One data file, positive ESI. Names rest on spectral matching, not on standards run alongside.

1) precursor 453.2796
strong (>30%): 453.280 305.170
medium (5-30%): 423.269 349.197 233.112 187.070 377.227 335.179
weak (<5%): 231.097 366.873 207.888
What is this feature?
No annotation. Eluted at 247 s.

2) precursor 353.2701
strong (>30%): 261.221 [C18H29O+ (C3H8O3 lost)] 81.070 [C6H9+] 95.086 [C7H11+] 121.101 [C9H13+] 109.101 [C8H13+] 93.070 [C7H9+] 149.133 [C11H17+] 135.117 [C10H15+] 243.210 [C18H27+ (C3H10O4 lost)]
medium (5-30%): 107.086 [C8H11+] 173.132 [C13H17+ (C8H20O4 lost)] 145.101 [C11H13+] 123.117 [C9H15+] 163.148 [C12H19+ (C9H18O4 lost)] 131.086 [C10H11+] 159.117 [C12H15+ (C9H22O4 lost)] 161.133 [C12H17+ (C9H20O4 lost)] 353.267 [precursor] 119.086 [C9H11+] 79.055 [C6H7+] 133.101 [C10H13+] 187.148 [C14H19+ (C7H18O4 lost)] 147.117 [C11H15+] 105.070 [C8H9+] 177.164 [C13H21+ (C8H16O4 lost)] 91.054 [C7H7+] 335.258 [C21H35O3+ (H2O lost)] 137.133 [C10H17+] 117.070 [C9H9+] 233.226 [C17H29+ (C4H8O4 lost)] 97.101 [C7H13+]
weak (<5%): 83.086 [C6H11+] 97.065 [C6H9O+] 201.164 175.148 279.234
What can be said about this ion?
Ion formula C21H37O4+; adduct and structure open. Confidence 1.00. Eluted at 285 s.

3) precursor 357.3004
strong (>30%): 265.253 [C18H33O+ (C3H8O3 lost)] 121.101 [C9H13+] 339.290 [C21H39O3+ (H2O lost)] 135.117 [C10H15+] 95.086 [C7H11+] 247.242 [C18H31+ (C3H10O4 lost)] 81.070 [C6H9+] 83.086 [C6H11+] 109.101 [C8H13+] 97.101 [C7H13+] 149.133 [C11H17+] 107.085 [C8H11+]
medium (5-30%): 93.070 [C7H9+] 123.117 [C9H15+] 111.117 [C8H15+] 79.055 163.148 [C12H19+ (C9H22O4 lost)] 97.065 [C6H9O+] 85.101 [C6H13+] 165.164 [C12H21+ (C9H20O4 lost)] 151.148 [C11H19+] 90.977 111.080 [C7H11O+] 137.133 [C10H17+] 177.164 [C13H21+ (C8H20O4 lost)] 139.112 [C9H15O+] 220.935 191.179 [C14H23+ (C7H18O4 lost)] 125.096 [C8H13O+] 153.128 [C10H17O+] 205.195
weak (<5%): 167.143 113.097 99.080 85.065 294.819
Annotation?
[M+H]+ of MG 18:1, C21H40O4; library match, given at the level the spectrum supports. Double-bond position and branching are not determined. Eluted at 329 s.

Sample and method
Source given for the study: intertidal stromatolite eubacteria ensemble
Acquired on: Q Exactive
Study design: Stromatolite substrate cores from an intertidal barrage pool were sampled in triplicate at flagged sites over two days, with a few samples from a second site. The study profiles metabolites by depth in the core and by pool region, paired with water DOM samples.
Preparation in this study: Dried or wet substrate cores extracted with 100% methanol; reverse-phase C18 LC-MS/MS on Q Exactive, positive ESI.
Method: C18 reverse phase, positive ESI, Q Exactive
Extract: methanol (100%)
Material: stromatolite substrate core
Core depth: top
Project: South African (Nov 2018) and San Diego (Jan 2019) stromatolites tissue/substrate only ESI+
